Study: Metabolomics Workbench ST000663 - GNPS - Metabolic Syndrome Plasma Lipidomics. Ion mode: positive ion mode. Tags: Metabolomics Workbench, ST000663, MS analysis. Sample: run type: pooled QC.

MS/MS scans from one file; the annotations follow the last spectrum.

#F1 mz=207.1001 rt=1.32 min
abundant, > 25 %: [133.0653 [C9H9O+ (loss of C3H6O2)], 207.1010 [precursor]]
less abundant, 5–25 %: [105.0690 [C8H9+], 151.0746 [C9H11O2+ (loss of C3H4O)]]
low abundance, ≤ 5 %: [57.0356]
#F2 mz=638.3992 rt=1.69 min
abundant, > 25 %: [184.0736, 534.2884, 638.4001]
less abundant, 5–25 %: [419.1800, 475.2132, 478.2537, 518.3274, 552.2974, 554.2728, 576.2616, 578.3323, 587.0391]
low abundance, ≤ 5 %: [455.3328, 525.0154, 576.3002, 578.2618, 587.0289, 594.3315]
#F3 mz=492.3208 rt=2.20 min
abundant, > 25 %: [251.0481, 307.1046, 363.1697 [C20H28O4P+], 419.2332 [C24H36O4P+ (loss of C4H11N)], 475.2951 [C28H44O4P+ (loss of NH3)]]
less abundant, 5–25 %: [307.1157, 475.3478]
#F4 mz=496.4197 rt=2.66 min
abundant, > 25 %: [283.1763 [C12H27O7+], 479.3945 [C26H55O7+ (loss of NH3)], 496.4217 [precursor]]
less abundant, 5–25 %: [89.0606, 133.0865, 177.1117, 184.0733]
low abundance, ≤ 5 %: [104.1073, 195.1195, 478.3418]
#F5 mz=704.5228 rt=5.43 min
abundant, > 25 %: [184.0730 [C5H15NO4P+], 704.5212 [precursor]]
low abundance, ≤ 5 %: [185.0762, 341.0192, 342.0185, 343.0146, 355.0638, 357.0686, 371.0998, 372.1006, 373.1002, 429.0893, 430.0885, 431.0864, 446.1227, 447.1269, 653.1586, 669.1708]
#F6 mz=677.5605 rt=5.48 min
abundant, > 25 %: [184.0739 [C5H15NO4P+], 677.5558 [precursor]]
#F7 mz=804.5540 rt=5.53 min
abundant, > 25 %: [804.5491 [precursor]]
less abundant, 5–25 %: [184.0737 [C5H15NO4P+]]
low abundance, ≤ 5 %: [355.0794, 371.1024 [C20H20O5P+], 413.2519, 413.2647 [C19H42O7P+], 413.2875, 414.2720, 741.1773, 801.6468, 801.7090, 801.9808]
#F8 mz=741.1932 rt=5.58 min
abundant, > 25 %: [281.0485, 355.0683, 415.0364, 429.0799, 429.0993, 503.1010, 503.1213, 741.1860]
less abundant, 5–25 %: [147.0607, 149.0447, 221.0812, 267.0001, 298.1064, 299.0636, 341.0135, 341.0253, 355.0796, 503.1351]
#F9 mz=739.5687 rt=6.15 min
abundant, > 25 %: [739.5704 [precursor]]
less abundant, 5–25 %: [556.5067, 680.4996 [C37H72NNaO6P+ (loss of C3H9N)]]
low abundance, ≤ 5 %: [296.2306]
#F10 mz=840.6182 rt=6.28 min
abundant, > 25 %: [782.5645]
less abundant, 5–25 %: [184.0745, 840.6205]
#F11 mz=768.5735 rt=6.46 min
abundant, > 25 %: [579.5336 [C37H71O4+], 768.5692 [precursor]]
less abundant, 5–25 %: [184.0718, 627.5246, 751.5511 [C40H80O10P+ (loss of NH3)]]
#F12 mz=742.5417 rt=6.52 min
abundant, > 25 %: [184.0733 [C5H15NO4P+], 601.5187 [C39H69O4+]]
#F13 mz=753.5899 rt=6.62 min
abundant, > 25 %: [694.5112 [C38H74NNaO6P+ (loss of C3H9N)], 753.5842 [precursor]]
less abundant, 5–25 %: [570.5175]
#F14 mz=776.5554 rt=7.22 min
abundant, > 25 %: [385.2744 [C25H37O3+], 776.5601 [precursor]]
less abundant, 5–25 %: [371.1021 [C20H20O5P+], 392.2914 [C20H43NO4P+], 635.5345]
low abundance, ≤ 5 %: [281.0522, 294.3154, 307.2969, 341.0145, 355.0665, 415.0322, 429.0902, 445.1143, 503.1055, 508.2814 [C27H43NO6P+], 733.5205, 741.2037, 758.5804]
#F15 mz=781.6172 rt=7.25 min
abundant, > 25 %: [722.5445 [C40H78NNaO6P+ (loss of C3H9N)], 781.6168 [precursor]]
less abundant, 5–25 %: [598.5499]
low abundance, ≤ 5 %: [373.1058, 598.5809, 640.6022]
#F16 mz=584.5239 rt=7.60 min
abundant, > 25 %: [313.2731 [C19H37O3+], 549.4871 [C35H65O4+ (loss of H2O + NH3)]]
less abundant, 5–25 %: [311.2579 [C19H35O3+]]
low abundance, ≤ 5 %: [313.2908]
#F17 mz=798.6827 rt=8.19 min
abundant, > 25 %: [391.2856 [C24H39O4+], 618.6241, 780.6674 [C47H90NO7+ (loss of H2O)]]
less abundant, 5–25 %: [149.0224 [C8H5O3+], 167.0322, 261.1538, 264.2657, 279.1586 [C16H23O4+]]
low abundance, ≤ 5 %: [636.6479]
#F18 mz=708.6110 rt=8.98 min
abundant, > 25 %: [411.3468 [C25H47O4+], 435.3467 [C27H47O4+], 708.6100 [precursor]]
less abundant, 5–25 %: [409.3317 [C25H45O4+], 437.3676, 463.3722, 519.4412 [C33H59O4+], 547.4684 [C35H63O4+], 575.4976, 603.5243 [C38H69NO4+•]]
low abundance, ≤ 5 %: [59.0634, 319.2609 [C21H35O2+], 411.3726, 491.4172, 521.4432 [C32H59NO4+•], 603.5455, 663.4670, 667.2391]
#F19 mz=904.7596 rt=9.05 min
abundant, > 25 %: [577.5192 [C37H69O4+], 605.4786 [C37H65O6+], 631.4927 [C39H67O6+], 904.7561 [precursor]]
less abundant, 5–25 %: [293.2104 [C18H29O3+], 869.7341, 887.7316 [C55H99O8+ (loss of NH3)]]
low abundance, ≤ 5 %: [88.1122, 613.4785, 869.7052, 887.5669]
#F20 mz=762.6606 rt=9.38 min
abundant, > 25 %: [465.3943 [C29H53O4+], 762.6596 [precursor]]
less abundant, 5–25 %: [463.3757 [C29H51O4+], 467.4079 [C29H55O4+], 489.3898, 517.4332, 545.4568 [C35H61O4+], 573.4874 [C37H65O4+], 575.5031 [C37H67O4+], 601.5148 [C39H69O4+], 745.6417]
low abundance, ≤ 5 %: [133.0845, 464.2402, 491.4073 [C31H55O4+], 517.4036, 519.4318, 547.4829, 727.6078]
#F21 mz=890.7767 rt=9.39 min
abundant, > 25 %: [577.5157 [C37H69O4+], 855.7413 [C55H99O6+ (loss of H2O + NH3)], 890.7799 [precursor]]
less abundant, 5–25 %: [313.2757, 573.4857 [C37H65O4+], 590.4847, 591.4880, 599.5032, 603.5372 [C39H71O4+], 617.5081, 837.7270, 855.7918, 873.7302]
low abundance, ≤ 5 %: [243.2124, 261.2216, 576.5146, 592.4881]
#F22 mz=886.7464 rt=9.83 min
abundant, > 25 %: [575.5029 [C37H67O4+], 577.5205, 886.7537 [precursor]]
less abundant, 5–25 %: [869.7220 [C55H97O7+ (loss of NH3)]]
low abundance, ≤ 5 %: [573.4843, 599.5059 [C39H67O4+], 613.4806, 613.5012]
#F23 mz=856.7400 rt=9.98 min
abundant, > 25 %: [856.7392 [precursor]]
less abundant, 5–25 %: [559.4693 [C36H63O4+], 561.4867 [C36H65O4+], 585.4781, 597.4858 [C39H65O4+], 599.5022 [C39H67O4+], 761.5221, 791.5739, 839.7039, 849.6696]
low abundance, ≤ 5 %: [337.2710, 557.4562 [C36H61O4+], 575.4948, 601.5247, 761.4890, 798.6655, 821.6042, 849.7078]
#F24 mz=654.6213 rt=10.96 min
abundant, > 25 %: [369.3494 [C27H45+], 487.3296]
less abundant, 5–25 %: [161.1333, 369.3295]
low abundance, ≤ 5 %: [487.2982]

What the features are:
F1 (207.1001): Ion formula C12H15O3+; adduct and structure open.
F2 (638.3992): Unassigned.
F3 (492.3208): C28H47NO4P+; most likely C28H43O4P as [M+NH4]+. No structure assigned. Likely class: Organic phosphoric acids and derivatives.
Ranked candidates for C28H43O4P [M+NH4]+: bis(2,4-ditert-butylphenyl) hydrogen phosphate, CC(C)(C)c1ccc(OP(=O)(O)Oc2ccc(C(C)(C)C)cc2C(C)(C)C)c(C(C)(C)C)c1 43% | not listed 57%
F4 (496.4197): C26H58NO7+; most likely C26H54O7 as [M+NH4]+. No structure assigned. Likely class: Organooxygen compounds.
Ranked candidates for C26H54O7 [M+NH4]+: 3,6,9,12,15,18-Hexaoxadotriacontan-1-ol, CCCCCCCCCCCCCCOCCOCCOCCOCCOCCOCCO 30% | CCCCCCCCCCCCC(C)OCCOCCOCCOCCOCCOCCO (in silico) 7% | not listed 63%
F5 (704.5228): [M+H]+ of PC 30:1, C38H74NO8P (rule-based lipid annotation). Sum composition; the individual chains are not resolved.
F6 (677.5605): C37H78N2O6P+; most likely C37H77N2O6P as [M+H]+. No structure assigned.
F7 (804.5540): PC 38:7, C46H78NO8P, [M+H]+; phosphatidylcholine by its class-specific fragments. Sum composition; the individual chains are not resolved.
F8 (741.1932): Unassigned.
F9 (739.5687): C40H81N2NaO6P+; most likely C40H81N2O6P as [M+Na]+. No structure assigned.
F10 (840.6182): Unknown.
F11 (768.5735): Lipid: PG 34:0 (C40H79O10P, [M+NH4]+).
F12 (742.5417): Ion formula C41H77NO8P+; adduct and structure open. Likely class: Glycerophospholipids.
F13 (753.5899): C41H83N2NaO6P+; most likely C41H83N2O6P as [M+Na]+. No structure assigned. Likely class: Sphingolipids.
F14 (776.5554): C45H79NO7P+; most likely C45H78NO7P as [M+H]+. No structure assigned. Likely class: Glycerophospholipids.
F15 (781.6172): C43H87N2NaO6P+; most likely C43H87N2O6P as [M+Na]+. No structure assigned. Likely class: Sphingolipids.
F16 (584.5239): [M+NH4]+ of DG 16:0_16:1, C35H66O5 (rule-based lipid annotation).
F17 (798.6827): C47H92NO8+; most likely C47H91NO8 as [M+H]+. No structure assigned.
F18 (708.6110): C43H82NO6+; most likely C43H78O6 as [M+NH4]+. No structure assigned. Likely class: Glycerolipids.
F19 (904.7596): Ion formula C55H102NO8+; adduct and structure open. Likely class: Glycerolipids.
F20 (762.6606): Ion formula C47H88NO6+; adduct and structure open. Likely class: Glycerolipids.
F21 (890.7767): C55H104NO7+; most likely C55H100O7 as [M+NH4]+. No structure assigned. Likely class: Glycerolipids.
F22 (886.7464): Ion formula C55H100NO7+; adduct and structure open. Likely class: Glycerolipids.
F23 (856.7400): Precursor ion composition C54H98NO6+; no structure assigned.
F24 (654.6213): [M+NH4]+ of CE 17:1, C44H76O2 (rule-based lipid annotation).
